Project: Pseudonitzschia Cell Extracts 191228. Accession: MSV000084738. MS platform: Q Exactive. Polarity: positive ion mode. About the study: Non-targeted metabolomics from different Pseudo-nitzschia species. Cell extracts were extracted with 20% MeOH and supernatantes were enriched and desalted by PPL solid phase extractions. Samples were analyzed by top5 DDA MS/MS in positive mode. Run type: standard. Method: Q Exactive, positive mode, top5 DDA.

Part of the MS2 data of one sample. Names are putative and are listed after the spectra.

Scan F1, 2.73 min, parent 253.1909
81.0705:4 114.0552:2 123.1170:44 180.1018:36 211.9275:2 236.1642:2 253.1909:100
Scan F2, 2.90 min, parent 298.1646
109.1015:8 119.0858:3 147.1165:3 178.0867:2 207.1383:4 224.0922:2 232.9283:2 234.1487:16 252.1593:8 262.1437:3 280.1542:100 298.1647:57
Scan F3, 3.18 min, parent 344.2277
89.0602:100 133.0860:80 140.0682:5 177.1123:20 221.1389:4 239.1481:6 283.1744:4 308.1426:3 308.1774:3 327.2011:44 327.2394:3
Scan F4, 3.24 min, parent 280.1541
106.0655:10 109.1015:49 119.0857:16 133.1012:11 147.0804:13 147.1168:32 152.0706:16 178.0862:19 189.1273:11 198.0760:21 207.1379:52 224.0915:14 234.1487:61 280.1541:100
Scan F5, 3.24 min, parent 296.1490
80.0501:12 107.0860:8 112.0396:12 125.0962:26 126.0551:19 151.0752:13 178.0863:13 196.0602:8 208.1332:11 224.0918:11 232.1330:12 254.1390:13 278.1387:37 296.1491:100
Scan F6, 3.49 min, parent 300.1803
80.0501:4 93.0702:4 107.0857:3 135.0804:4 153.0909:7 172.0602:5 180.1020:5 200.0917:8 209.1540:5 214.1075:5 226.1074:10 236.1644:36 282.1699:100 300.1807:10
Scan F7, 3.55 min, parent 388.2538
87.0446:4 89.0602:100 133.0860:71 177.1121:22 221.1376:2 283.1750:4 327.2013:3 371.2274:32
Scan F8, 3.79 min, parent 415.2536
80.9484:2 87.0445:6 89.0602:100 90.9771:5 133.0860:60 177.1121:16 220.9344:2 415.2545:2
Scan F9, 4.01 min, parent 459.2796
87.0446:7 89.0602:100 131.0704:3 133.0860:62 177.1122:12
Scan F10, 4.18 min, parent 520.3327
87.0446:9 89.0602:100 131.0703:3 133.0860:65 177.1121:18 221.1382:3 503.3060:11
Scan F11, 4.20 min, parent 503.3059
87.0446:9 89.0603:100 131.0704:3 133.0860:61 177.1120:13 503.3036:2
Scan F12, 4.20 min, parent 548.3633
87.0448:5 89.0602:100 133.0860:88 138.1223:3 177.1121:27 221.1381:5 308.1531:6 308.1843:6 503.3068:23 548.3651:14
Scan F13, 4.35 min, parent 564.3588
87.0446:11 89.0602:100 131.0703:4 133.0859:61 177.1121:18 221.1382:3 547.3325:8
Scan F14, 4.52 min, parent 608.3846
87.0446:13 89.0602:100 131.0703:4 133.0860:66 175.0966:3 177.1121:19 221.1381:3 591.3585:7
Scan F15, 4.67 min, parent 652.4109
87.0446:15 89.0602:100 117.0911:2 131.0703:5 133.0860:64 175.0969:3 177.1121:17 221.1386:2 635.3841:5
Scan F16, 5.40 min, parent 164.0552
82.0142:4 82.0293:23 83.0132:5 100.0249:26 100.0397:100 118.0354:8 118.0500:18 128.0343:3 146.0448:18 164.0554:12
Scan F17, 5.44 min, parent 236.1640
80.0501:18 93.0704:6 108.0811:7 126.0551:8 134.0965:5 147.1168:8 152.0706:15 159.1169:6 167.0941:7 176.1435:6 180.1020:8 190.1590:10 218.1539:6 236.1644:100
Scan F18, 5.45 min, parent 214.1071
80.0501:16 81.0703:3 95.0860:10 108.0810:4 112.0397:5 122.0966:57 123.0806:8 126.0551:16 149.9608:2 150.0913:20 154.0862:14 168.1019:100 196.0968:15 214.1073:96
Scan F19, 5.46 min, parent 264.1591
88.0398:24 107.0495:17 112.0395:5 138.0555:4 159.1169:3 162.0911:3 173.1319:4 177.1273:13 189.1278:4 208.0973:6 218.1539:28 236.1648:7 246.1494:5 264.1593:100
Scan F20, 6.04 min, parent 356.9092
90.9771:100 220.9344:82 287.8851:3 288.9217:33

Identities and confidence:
F1 (253.1909): Likely formula C14H24N2O2 ([M+H]+, ion C14H25N2O2+).
Fragment ions: 253.1909 precursor; 236.1642 C14H22NO2+ loss of NH3; 180.1018 C10H14NO2+ loss of C4H11N; 123.1170 C9H15+; 114.0552 C5H8NO2+; 81.0705 C6H9+
Possible structures for C14H24N2O2 [M+H]+ (probability): CC1CC(=O)N(C2CC(C)(C)NC(C)(C)C2)C1=O: 34%; 1-(2,2,6,6-tetramethylpiperidin-4-yl)piperidine-2,6-dione, CC1(C)CC(N2C(=O)CCCC2=O)CC(C)(C)N1: 15%; none of these: 51%
F2 (298.1646): Likely formula C15H23NO5 ([M+H]+, ion C15H24NO5+). Estimated probability 0.90.
Fragment ions: 298.1647 precursor; 280.1542 C15H22NO4+ loss of H2O; 252.1593 C14H22NO3+ loss of CH2O2; 234.1487 C14H20NO2+ loss of CH2O2 + H2O; 109.1015 C8H13+
F3 (344.2277): heptaethylene glycol, OCCOCCOCCOCCOCCOCCOCCO; C14H30O8, [M+NH4]+. No standard was run. Class: Organooxygen compounds. Estimated probability 0.95.
Fragment ions: 177.1123 C8H17O4+; 133.0860 C6H13O3+; 89.0602 C4H9O2+
Possible structures for C14H30O8 [M+NH4]+ (probability): heptaethylene glycol, OCCOCCOCCOCCOCCOCCOCCO: 95%; none of these: 5%
F4 (280.1541): The ion is C15H22NO4+.
Fragment ions: 280.1541 precursor; 234.1487 C14H20NO2+ loss of CH2O2; 224.0915 C11H14NO4+ loss of C4H8; 207.1379 C13H19O2+ loss of C2H3NO2; 198.0760 C9H12NO4+ loss of C6H10; 189.1273 C13H17O+ loss of C2H5NO3; 178.0862 C10H12NO2+; 152.0706 C8H10NO2+; 147.1168 C11H15+; 147.0804 C10H11O+; 133.1012 C10H13+; 119.0857 C9H11+; 109.1015 C8H13+; 106.0655 C7H8N+
F5 (296.1490): The ion is C15H22NO5+. Estimated probability 1.00.
Fragment ions: 296.1491 precursor; 278.1387 C15H20NO4+ loss of H2O; 254.1390 C13H20NO4+ loss of C2H2O; 232.1330 C14H18NO2+ loss of CH2O2 + H2O; 224.0918 C11H14NO4+ loss of C4H8O; 208.1332 C12H18NO2+ loss of C3H4O3; 196.0602 C9H10NO4+; 178.0863 C10H12NO2+; 151.0752 C9H11O2+; 126.0551 C6H8NO2+; 125.0962 C8H13O+; 112.0396 C5H6NO2+; 107.0860 C8H11+; 80.0501 C5H6N+
Possible structures for C15H21NO5 [M+H]+ (probability): Streptoglutarimide A, CC1CC(C)(CO)OC1=CC(=O)CC1CC(=O)N=C(O)C1: 11%; none of these: 89%
F6 (300.1803): Level 3: related to the [M+H]+ ion of Dainic Acid A, CC(C)=CCC=C(C)C1CNC(C(=O)O)C1CC(=O)O, with +H2O (+18.0106 Da). That gives C15H26NO5+. The formula is firmer than the structure.
Fragment ions: 300.1807 precursor; 282.1699 C15H24NO4+ loss of H2O; 236.1644 C14H22NO2+ loss of CH2O2 + H2O; 226.1074 C11H16NO4+ loss of C4H10O; 214.1075 C10H16NO4+ loss of C5H10O; 209.1540 C13H21O2+ loss of C2H5NO3; 200.0917 C9H14NO4+; 180.1020 C10H14NO2+; 172.0602 C7H10NO4+; 153.0909 C9H13O2+; 135.0804 C9H11O+; 107.0857 C8H11+; 93.0702 C7H9+; 80.0501 C5H6N+
F7 (388.2538): Octaethylene glycol, OCCOCCOCCOCCOCCOCCOCCOCCO; C16H34O9, [M+NH4]+. No standard was run.
Fragment ions: 371.2274 C16H35O9+ loss of NH3; 177.1121 C8H17O4+; 133.0860 C6H13O3+; 89.0602 C4H9O2+; 87.0446 C4H7O2+
Possible structures for C16H34O9 [M+NH4]+ (probability): Octaethylene glycol, OCCOCCOCCOCCOCCOCCOCCOCCO: 92%; none of these: 8%
F8 (415.2536): C18H38O10, [M+H]+: Nonaethylene glycol or an isomer (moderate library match). OCCOCCOCCOCCOCCOCCOCCOCCOCCO.
Fragment ions: 415.2545 precursor; 177.1121 C8H17O4+; 133.0860 C6H13O3+; 89.0602 C4H9O2+; 87.0445 C4H7O2+
F9 (459.2796): The ion is C20H43O11+. Class: Organooxygen compounds.
Fragment ions: 177.1122 C8H17O4+; 133.0860 C6H13O3+; 89.0602 C4H9O2+; 87.0446 C4H7O2+
F10 (520.3327): Putatively undecaethylene glycol (C22H46O12, [M+NH4]+): C(COCCOCCOCCO)OCCOCCOCCOCCOCCOCCOCCO.
Fragment ions: 221.1382 C10H21O5+; 177.1121 C8H17O4+; 133.0860 C6H13O3+; 131.0703 C6H11O3+; 89.0602 C4H9O2+; 87.0446 C4H7O2+
F11 (503.3059): undecaethylene glycol, C22H46O12, [M+H]+, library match (level 2). SMILES OCCOCCOCCOCCOCCOCCOCCOCCOCCOCCOCCO May be an in-source fragment of F12.
Fragment ions: 503.3036 precursor; 177.1120 C8H17O4+; 133.0860 C6H13O3+; 131.0704 C6H11O3+; 89.0603 C4H9O2+; 87.0446 C4H7O2+
F12 (548.3633): Likely formula C24H50O12 ([M+NH4]+, ion C24H54NO12+).
Fragment ions: 548.3651 precursor; 503.3068 C22H47O12+ loss of C2H7N; 221.1381 C10H21O5+; 177.1121 C8H17O4+; 133.0860 C6H13O3+; 89.0602 C4H9O2+; 87.0448 C4H7O2+
Possible structures for C24H50O12 [M+NH4]+ (probability): CCOCCOCCOCCOCCOCCOCCOCCOCCOCCOCCOCCO (in silico): 13%; none of these: 87%
F13 (564.3588): Putatively dodecaethylene glycol (C24H50O13, [M+NH4]+): C(COCCO)OCCOCCOCCOCCOCCOCCOCCOCCOCCOCCO.
Fragment ions: 547.3325 C24H51O13+ loss of NH3; 221.1382 C10H21O5+; 177.1121 C8H17O4+; 133.0859 C6H13O3+; 131.0703 C6H11O3+; 89.0602 C4H9O2+; 87.0446 C4H7O2+
F14 (608.3846): Level 3: C26H54O14 | [M+NH4]+ | HO-PEG13-OH or isomer | OCCOCCOCCOCCOCCOCCOCCOCCOCCOCCOCCOCCOCCO.
Fragment ions: 221.1381 C10H21O5+; 177.1121 C8H17O4+; 133.0860 C6H13O3+; 89.0602 C4H9O2+; 87.0446 C4H7O2+
F15 (652.4109): Tentative: HO-PEG14-OH (C28H58O15, [M+NH4]+), OCCOCCOCCOCCOCCOCCOCCOCCOCCOCCOCCOCCOCCOCCO, or a close isomer.
Fragment ions: 221.1386 C10H21O5+; 177.1121 C8H17O4+; 175.0969 C8H15O4+; 133.0860 C6H13O3+; 131.0703 C6H11O3+; 117.0911 C6H13O2+; 89.0602 C4H9O2+; 87.0446 C4H7O2+
F16 (164.0552): The ion is C5H10NO5+. Estimated probability 1.00.
Fragment ions: 164.0554 precursor; 146.0448 C5H8NO4+ loss of H2O; 118.0500 C4H8NO3+ loss of CH2O2; 100.0397 C4H6NO2+ loss of CH2O2 + H2O; 83.0132 C4H3O2+ loss of CH7NO3; 82.0293 C4H4NO+ loss of CH6O4
F17 (236.1640): The ion is C14H22NO2+.
Fragment ions: 236.1644 precursor; 218.1539 C14H20NO+ loss of H2O; 190.1590 C13H20N+ loss of CH2O2; 180.1020 C10H14NO2+ loss of C4H8; 176.1435 C12H18N+ loss of C2H4O2; 167.0941 C9H13NO2+•; 159.1169 C12H15+ loss of C2H7NO2; 152.0706 C8H10NO2+ loss of C6H12; 147.1168 C11H15+ loss of C3H7NO2; 134.0965 C9H12N+; 126.0551 C6H8NO2+; 108.0811 C7H10N+; 93.0704 C7H9+; 80.0501 C5H6N+
F18 (214.1071): [M+H]+ of kainic acid (C10H15NO4); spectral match. C=C(C)C1CNC(C(=O)O)C1CC(=O)O.
Fragment ions: 214.1073 precursor; 196.0968 C10H14NO3+ loss of H2O; 168.1019 C9H14NO2+ loss of CH2O2; 154.0862 C8H12NO2+ loss of C2H4O2; 150.0913 C9H12NO+ loss of CH2O2 + H2O; 126.0551 C6H8NO2+ loss of C4H8O2; 123.0806 C8H11O+ loss of C2H5NO3; 122.0966 C8H12N+ loss of C2H4O4; 112.0397 C5H6NO2+; 108.0810 C7H10N+; 95.0860 C7H11+; 81.0703 C6H9+; 80.0501 C5H6N+
F19 (264.1591): The ion is C15H22NO3+.
Fragment ions: 264.1593 precursor; 246.1494 C15H20NO2+ loss of H2O; 236.1648 C14H22NO2+ loss of CO; 218.1539 C14H20NO+ loss of CH2O2; 208.0973 C11H14NO3+ loss of C4H8; 189.1278 C13H17O+ loss of C2H5NO2; 177.1273 C12H17O+ loss of C3H5NO2; 173.1319 C13H17+ loss of C2H5NO3; 162.0911 C10H12NO+; 159.1169 C12H15+; 138.0555 C7H8NO2+; 112.0395 C5H6NO2+; 107.0495 C7H7O+; 88.0398 C3H6NO2+
F20 (356.9092): No annotation.
